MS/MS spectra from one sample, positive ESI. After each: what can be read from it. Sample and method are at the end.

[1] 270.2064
90.0555 100 C3H8NO2+
270.2076 47 precursor
212.2008 27 C13H26NO+ loss of C2H2O2
95.0867 13 C7H11+
88.0405 11 C3H6NO2+
194.1914 9 C13H24N+ loss of C2H4O3
83.0863 8 C6H11+
109.1021 7 C8H13+
81.0712 6
97.1021 6 C7H13+
85.1024 5 C6H13+
Annotation: Composition C15H28NO3+; not identified further. Class: Carboxylic acids and derivatives. (p = 0.98). Elutes at 15 s.

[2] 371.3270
268.2632 100 C17H34NO+
269.2672 20
90.9781 11
268.2369 6
Annotation: Composition C21H43N2O3+; not identified further. (p = 0.99). Elutes at 256 s.

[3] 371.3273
268.2633 100 C17H34NO+
269.2666 25
90.9781 5
268.2364 5
Annotation: Composition C21H43N2O3+; not identified further. (p = 0.99). Elutes at 297 s.

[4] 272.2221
90.0555 100 C3H8NO2+
203.1429 6
95.0869 5
Annotation: N-Dodecanoyl-N-methylglycine, C15H29NO3, [M+H]+, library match (level 2). SMILES CCCCCCCCCCCC(=O)N(C)CC(=O)O Ambiguous: CCCCCCCCCCCC(=O)NC(C)C(=O)O fits too. Elutes at 305 s.

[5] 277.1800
149.0233 100 C8H5O3+
165.0546 93 C9H9O3+
147.0439 81 C9H7O2+
221.1171 54 C13H17O3+ loss of C4H8
203.1096 18
95.0870 15
81.0712 12
107.0869 11 C8H11+
121.1024 6 C9H13+
166.0599 6
222.1230 5
90.9779 5
109.1021 5 C8H13+
259.1736 5
235.1721 5
204.1124 5
123.0817 4 C8H11O+
135.1182 4 C10H15+
219.0590 4
233.1347 4
213.9248 4
Annotation: Ion C17H25O3+, likely [M+H]+ of C17H24O3; structure open. Class: Cinnamic acids and derivatives. (p = 0.97). Elutes at 307 s.
Possible structures for C17H24O3 [M+H]+ (probability): 3,5-Di-tert-butyl-4-hydroxycinnamic acid, (E)-, CC(C)(C)c1cc(C=CC(=O)O)cc(C(C)(C)C)c1O, p=48%; butyl 3-(4-butoxyphenyl)prop-2-enoate, CCCCOC(=O)C=Cc1ccc(OCCCC)cc1, p=3%; not listed, p=49%

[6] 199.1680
97.1016 100 C7H13+
83.0861 85 C6H11+
181.1586 59 C12H21O+ loss of H2O
163.1480 59 C12H19+ loss of 2 H2O
107.0859 29 C8H11+ loss of C4H12O2
100.0761 24
95.0860 22 C7H11+
81.0705 21 C6H9+
111.1171 21 C8H15+ loss of C4H8O2
125.0978 21
121.1013 19 C9H13+ loss of C3H10O2
111.0808 19 C7H11O+ loss of C5H12O
128.9509 18
109.1017 18 C8H13+ loss of C4H10O2
146.9613 17
123.1170 13 C9H15+ loss of C3H8O2
97.0652 12 C6H9O+
93.0713 12
158.9641 12
153.1638 11 C11H21+ loss of CH2O2
164.1514 10
88.0763 10
135.1185 10
101.0613 9
98.1061 8
139.1137 8
135.9471 8
85.0663 7
153.9583 7
140.0485 7
84.0902 7
102.0928 7
182.1651 6
129.0924 6 C7H13O2+ loss of C5H10
155.9769 6
115.0770 5
Annotation: Composition C12H23O2+; not identified further. (p = 0.92). Elutes at 310 s.

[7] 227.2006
83.0861 100 C6H11+
97.1016 96 C7H13+
191.1794 83 C14H23+ loss of 2 H2O
209.1899 72 C14H25O+ loss of H2O
111.1171 61 C8H15+
95.0860 57 C7H11+
135.1169 53
109.1015 44 C8H13+
121.1014 44 C9H13+
81.0704 39 C6H9+
90.9772 33
125.0962 28 C8H13O+
149.1327 28 C11H17+ loss of C3H10O2
107.0858 28 C8H11+
139.1118 26 C9H15O+ loss of C5H12O
93.0704 25 C7H9+
227.2002 25 precursor
97.0653 22 C6H9O+
123.1183 20
85.1018 19 C6H13+
163.9655 18
88.0763 18
111.0808 18 C7H11O+
119.9756 17
153.1272 17 C10H17O+ loss of C4H10O
192.1831 16
125.1324 15 C9H17+
85.0661 12
121.0661 12
101.0611 12
210.1960 11
102.0925 11
115.0769 10
113.9650 10
79.0556 9
84.0902 8
Annotation: Ion C14H27O2+, likely [M+H]+ of C14H26O2; structure open. (p = 0.96). Elutes at 328 s.
Possible structures (probability): delta-Tetradecalactone, CCCCCCCCCC1CCCC(=O)O1 as [M+H]+, p=25%; gamma-Tetradecalactone, CCCCCCCCCCC1CCC(=O)O1 as [M+H]+, p=7%; hydroxytetradecanoate, CCCCCCCCCCCC(O)CC(=O)O as [M+H-H2O]+, p=6%; not listed, p=62%

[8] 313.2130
313.2131 100 precursor
91.0547 51 C7H7+
149.0596 24 C9H9O2+
149.0233 20
269.1902 9
268.2629 8
279.2360 6
105.0350 4
92.0588 4
95.0867 4 C7H11+
109.1024 4 C8H13+
81.0712 4
Annotation: Composition C19H30NaO2+; not identified further. Another ion of the same compound would help confirm this. (p = 0.96). Elutes at 329 s.

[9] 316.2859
299.2579 100 C18H35O3+ loss of NH3
106.0867 55
95.0861 39 C7H11+
97.1017 39 C7H13+
81.0704 37 C6H9+
141.1274 35 C9H17O+
83.0861 31 C6H11+
263.2364 28
88.0762 28
123.1169 26 C9H15+
109.1015 26 C8H13+
111.1171 24 C8H15+
300.2610 21
245.2263 20 C18H29+ loss of H9NO3
185.0295 19
121.1015 16 C9H13+
281.2469 16
271.2054 16
253.2524 14 C17H33O+ loss of CH5NO2
255.2317 14 C16H31O2+ loss of C2H7NO
147.1185 12
133.1028 11
264.2451 11
149.1345 10
163.1501 10
137.1341 10
119.0871 10
155.1452 9
107.0869 9 C8H11+
125.1337 9 C9H17+
135.1184 9
161.1344 9
237.2249 9
85.0660 9 C5H9O+
85.1026 9
316.2906 9
Annotation: Composition C18H38NO3+; not identified further. (p = 1.00). Elutes at 331 s.

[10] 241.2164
83.0861 100 C6H11+
97.1016 90 C7H13+
111.1171 49 C8H15+
95.0858 46 C7H11+
205.1953 41 C15H25+ loss of 2 H2O
241.2198 40 precursor
223.2056 37 C15H27O+ loss of H2O
81.0704 36 C6H9+
85.1016 32 C6H13+
109.1016 30 C8H13+
125.1327 29 C9H17+
121.1014 28 C9H13+
135.1168 26
149.1345 23
139.1135 21
208.8828 21
123.1182 19 C9H15+
236.8816 19
111.0819 19
107.0870 18
93.0714 16
231.9027 15
200.2043 15
85.0661 14 C5H9O+
97.0659 14 C6H9O+
153.1288 12 C10H17O+ loss of C5H12O
125.0967 10 C8H13O+
142.1598 9
169.1025 7
101.0609 7 C5H9O2+
139.1492 7 C10H19+
163.1496 7 C12H19+ loss of C3H10O2
167.1449 7
185.1351 6
195.2127 6
178.9769 6
Annotation: Ion C15H29O2+, likely [M+H]+ of C15H28O2; structure open. (p = 0.97). Elutes at 332 s.

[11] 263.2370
263.2367 100 precursor
95.0860 65 C7H11+
81.0705 58 C6H9+
245.2262 49 C18H29+ loss of H2O
109.1015 49 C8H13+
135.1169 27 C10H15+
123.1170 27 C9H15+
83.0861 25 C6H11+
121.1012 24 C9H13+
93.0703 19 C7H9+
149.1326 18 C11H17+
133.1014 17 C10H13+
97.1017 17 C7H13+
107.0858 15 C8H11+
161.1323 15 C12H17+
147.1169 15 C11H15+
163.1480 15 C12H19+
137.1326 14 C10H17+
131.0340 13
247.2424 13
119.0857 13 C9H11+
165.1637 12 C12H21+ loss of C6H10O
175.1506 11
246.2298 11
111.1173 8 C8H15+
189.1643 8 C14H21+ loss of C4H10O
79.0548 8 C6H7+
97.0652 7 C6H9O+
151.1502 7
91.0546 7 C7H7+
99.0818 6
105.0714 6
177.1658 6
179.1817 6
85.1024 5 C6H13+
96.0903 5
Annotation: Composition C18H31O+; not identified further. (p = 1.00). Elutes at 332 s.

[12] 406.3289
406.3290 100 precursor
360.3235 80 C22H43NNaO+ loss of CH2O2
361.3267 24
81.0192 5
250.1771 3
Annotation: Ion C23H45NNaO3+, likely [M+Na]+ of C23H45NO3; structure open. Another ion of the same compound would help confirm this. (p = 0.92). Elutes at 350 s.

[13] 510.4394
89.0602 100
133.0860 52
283.1798 21
493.4090 16
85.1017 15 C6H13+
177.1120 15
385.2915 12
128.0835 11
85.0774 9
494.4237 7
Annotation: Ion C27H60NO7+, likely [M+NH4]+ of C27H56O7; structure open. Class: Organooxygen compounds. (p = 0.96). Elutes at 354 s.
Possible structures for C27H56O7 [M+NH4]+ (probability): CCCCCCCCCCCCCCCOCCOCCOCCOCCOCCOCCO, p=50%; not listed, p=50%

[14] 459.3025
347.1767 100 C20H28O3P+
291.1141 60
235.0517 46 C12H12O3P+
348.1801 28
403.2396 19 C24H36O3P+ loss of C4H8
292.1183 12
355.2133 11
192.9241 7
373.2309 6
236.0591 6
404.2503 6
Annotation: Ion C28H44O3P+, likely [M+H]+ of C28H43O3P; structure open. (p = 0.91). Elutes at 366 s.
Possible structures for C28H43O3P [M+H]+ (probability): bis(2,4-ditert-butylphenyl) hydrogen phosphite, CC(C)(C)c1ccc(OP(O)Oc2ccc(C(C)(C)C)cc2C(C)(C)C)c(C(C)(C)C)c1, p=49%; bis(3,5-ditert-butylphenyl) hydrogen phosphite, CC(C)(C)c1cc(OP(O)Oc2cc(C(C)(C)C)cc(C(C)(C)C)c2)cc(C(C)(C)C)c1, p=3%; bis(3,4-ditert-butylphenyl) hydrogen phosphite, CC(C)(C)c1ccc(OP(O)Oc2ccc(C(C)(C)C)c(C(C)(C)C)c2)cc1C(C)(C)C, p=3%; not listed, p=45%

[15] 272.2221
90.0555 100 C3H8NO2+
150.1025 24
165.0086 14
174.0114 13
110.0729 8
201.1663 8
111.0819 7
95.0869 7
203.1460 6
97.0661 6
109.1026 6
81.0709 6 C6H9+
232.1592 6
232.0729 6
109.0772 6
146.9993 5
124.0883 5
91.0592 4
Annotation: Ion C15H30NO3+, likely [M+H]+ of C15H29NO3; structure open. Class: Carboxylic acids and derivatives. (p = 0.98). Elutes at 419 s.

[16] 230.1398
230.1399 100 precursor
148.0868 27 C8H10N3+ loss of C4H6N2
189.1134 22 C10H13N4+ loss of C2H3N
149.0709 17 C6H7N5+•
190.0975 13
107.0607 5 C6H7N2+
213.1133 4 C12H13N4+ loss of NH3
172.0868 3 C10H10N3+ loss of C2H6N2
190.1159 2
171.9929 2
148.9770 2
184.8887 1
191.1013 1
165.9622 1
Annotation: Composition C12H16N5+; not identified further. (p = 0.94). Elutes at 466 s.

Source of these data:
Organism or sample type: Homo sapiens
Mass spectrometer: Q Exactive
Preparation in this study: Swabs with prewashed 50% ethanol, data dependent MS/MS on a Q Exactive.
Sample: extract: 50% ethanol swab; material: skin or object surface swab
Dataset: MS Group 4 Person 4.1 through 4.4
